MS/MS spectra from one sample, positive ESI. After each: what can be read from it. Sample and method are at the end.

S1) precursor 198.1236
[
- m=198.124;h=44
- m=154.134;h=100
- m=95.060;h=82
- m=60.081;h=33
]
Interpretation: Peaks explained: 154.134 C8H16N3+, 95.060 C5H7N2+, 60.081 C3H10N+. Ion formula C9H16N3O2+; adduct and structure open. Class: Carboxylic acids and derivatives. It comes off at 92 s.

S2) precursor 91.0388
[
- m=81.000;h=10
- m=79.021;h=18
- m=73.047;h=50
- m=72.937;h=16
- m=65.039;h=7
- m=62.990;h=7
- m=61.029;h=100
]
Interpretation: C3H7O3+; most likely C3H6O3 as [M+H]+. No structure assigned. It comes off at 95 s.
Ranked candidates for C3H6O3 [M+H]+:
3-hydroxypropionic acid, O=C(O)CCO 0.31
Dihydroxyacetone, O=C(CO)CO 0.08
not listed 0.61

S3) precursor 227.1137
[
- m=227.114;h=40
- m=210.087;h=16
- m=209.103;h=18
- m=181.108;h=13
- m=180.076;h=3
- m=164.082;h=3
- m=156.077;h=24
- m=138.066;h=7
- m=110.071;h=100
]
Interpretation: Assigned ions: 156.077 C6H10N3O2+, 110.071 C5H8N3+. Neutral formula C9H14N4O3 ([M+H]+); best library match Carnosine, SMILES NCCC(=O)NC(Cc1c[nH]cn1)C(=O)O. It comes off at 92 s.

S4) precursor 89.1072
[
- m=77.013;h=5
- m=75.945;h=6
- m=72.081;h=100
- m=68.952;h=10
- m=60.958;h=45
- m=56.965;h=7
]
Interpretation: C4H13N2+; most likely C4H12N2 as [M+H]+. No structure assigned. It comes off at 83 s.
Ranked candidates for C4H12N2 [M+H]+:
Putrescine, NCCCCN 0.47
not listed 0.53

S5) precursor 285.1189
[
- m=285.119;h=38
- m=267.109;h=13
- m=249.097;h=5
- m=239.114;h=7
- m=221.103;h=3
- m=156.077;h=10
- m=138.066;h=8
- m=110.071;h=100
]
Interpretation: Fragment formulas: 267.109 C11H15N4O4+, 156.077 C6H10N3O2+, 110.071 C5H8N3+. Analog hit: Histidylserine | NC(Cc1c[nH]cn1)C(=O)NC(CO)C(=O)O | [M+H]+ | delta +42.0106 | +C2H2O. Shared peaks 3, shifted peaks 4. Ion C11H17N4O5+, neutral C11H16N4O5. It comes off at 92 s.

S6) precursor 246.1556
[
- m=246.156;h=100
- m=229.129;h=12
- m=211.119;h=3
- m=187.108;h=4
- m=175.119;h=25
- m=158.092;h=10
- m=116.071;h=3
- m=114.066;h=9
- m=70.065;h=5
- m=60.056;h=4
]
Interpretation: Fragment formulas: 229.129 C9H17N4O3+, 175.119 C6H15N4O2+, 158.092 C6H12N3O2+, 114.066 C4H8N3O+. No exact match. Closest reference: C4:0 N-Acyl Arginine, CCCC(=O)NC(CCCN=C(N)N)C(=O)O ([M+H]+ 245.1608), shifted by +0.9952 (+N -CH). 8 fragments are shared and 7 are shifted. That gives C9H19N5O3 ([M+H]+). The formula is firmer than the structure. It comes off at 100 s.

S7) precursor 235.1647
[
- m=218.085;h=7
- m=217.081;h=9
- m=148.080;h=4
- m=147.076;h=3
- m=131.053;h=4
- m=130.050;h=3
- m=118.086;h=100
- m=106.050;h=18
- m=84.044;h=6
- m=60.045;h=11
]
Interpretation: Fragment formulas: 118.086 C5H12NO2+, 106.050 C3H8NO3+, 60.045 C2H6NO+. Ion formula C10H23N2O4+; adduct and structure open. It comes off at 101 s.

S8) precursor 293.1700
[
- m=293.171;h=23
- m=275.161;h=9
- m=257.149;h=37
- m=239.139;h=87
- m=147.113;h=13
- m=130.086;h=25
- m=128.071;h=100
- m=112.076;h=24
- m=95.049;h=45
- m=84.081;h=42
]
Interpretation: Fragments: 239.139 C12H19N2O3+, 128.071 C6H10NO2+, 95.049 C6H7O+, 84.081 C5H10N+. C12H25N2O6+; most likely C12H24N2O6 as [M+H]+. No structure assigned. It comes off at 102 s.
Ranked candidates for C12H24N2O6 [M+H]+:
NC(CCCCNCC(=O)C(O)CC(O)CO)C(=O)O (in silico) 0.07
NC(CCCCNCC(=O)CC(O)C(O)CO)C(=O)O (in silico) 0.04
not listed 0.89

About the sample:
Organism or sample type: Homo sapiens
Sample metadata: method: LC-MS/MS positive, data-dependent MS2 setting IE1; material: saliva
Study: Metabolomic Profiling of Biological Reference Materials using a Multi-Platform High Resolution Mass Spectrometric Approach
